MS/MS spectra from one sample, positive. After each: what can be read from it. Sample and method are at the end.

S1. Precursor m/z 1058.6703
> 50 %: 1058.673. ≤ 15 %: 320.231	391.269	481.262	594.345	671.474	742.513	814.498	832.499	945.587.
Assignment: C53H93N7NaO13+; most likely C53H93N7O13 as [M+Na]+. No structure assigned. Likely class: Peptidomimetics. Elutes at 5.6 min.
Peak formulas, by exact mass: 320.231 = C16H31N3NaO2+; 945.587 = C47H82N6NaO12+; 1058.673 = C53H93N7NaO13+ (precursor)

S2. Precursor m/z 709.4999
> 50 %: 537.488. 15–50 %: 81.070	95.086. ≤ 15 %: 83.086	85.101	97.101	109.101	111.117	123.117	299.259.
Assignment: C37H74O10P+; most likely C37H73O10P as [M+H]+. No structure assigned. Likely class: Glycerophospholipids. Elutes at 5.6 min.
Peak formulas, by exact mass: 81.070 = C6H9+; 83.086 = C6H11+; 85.101 = C6H13+; 95.086 = C7H11+; 97.101 = C7H13+; 109.101 = C8H13+; 111.117 = C8H15+; 123.117 = C9H15+; 299.259 = C18H35O3+; 537.488 = C34H65O4+

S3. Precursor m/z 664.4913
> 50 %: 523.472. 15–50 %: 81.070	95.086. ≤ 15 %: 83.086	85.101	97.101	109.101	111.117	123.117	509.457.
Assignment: Lipid: PE 30:0 (C35H70NO8P, [M+H]+). Elutes at 5.6 min.
Peak formulas, by exact mass: 81.070 = C6H9+; 83.086 = C6H11+; 85.101 = C6H13+; 95.086 = C7H11+; 97.101 = C7H13+; 109.101 = C8H13+; 111.117 = C8H15+; 123.117 = C9H15+; 509.457 = C32H61O4+; 523.472 = C33H63O4+

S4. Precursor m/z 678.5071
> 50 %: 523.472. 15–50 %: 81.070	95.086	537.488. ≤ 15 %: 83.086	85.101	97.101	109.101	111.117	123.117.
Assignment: Ion formula C36H73NO8P+; adduct and structure open. Likely class: Glycerophospholipids. Elutes at 5.5 min.
Peak formulas, by exact mass: 81.070 = C6H9+; 83.086 = C6H11+; 85.101 = C6H13+; 95.086 = C7H11+; 97.101 = C7H13+; 109.101 = C8H13+; 111.117 = C8H15+; 123.117 = C9H15+; 523.472 = C33H63O4+; 537.488 = C34H65O4+

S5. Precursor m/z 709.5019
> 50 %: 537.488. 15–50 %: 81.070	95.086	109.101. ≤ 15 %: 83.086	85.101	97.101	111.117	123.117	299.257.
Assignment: C37H74O10P+; most likely C37H73O10P as [M+H]+. No structure assigned. Likely class: Glycerophospholipids. Elutes at 5.6 min.
Peak formulas, by exact mass: 81.070 = C6H9+; 83.086 = C6H11+; 85.101 = C6H13+; 95.086 = C7H11+; 97.101 = C7H13+; 109.101 = C8H13+; 111.117 = C8H15+; 123.117 = C9H15+; 299.257 = C18H35O3+; 537.488 = C34H65O4+

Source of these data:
Sample origin: Bacillus subtilis
MS platform: Q Exactive
Dataset: Bacillus-Fungus interaction IV
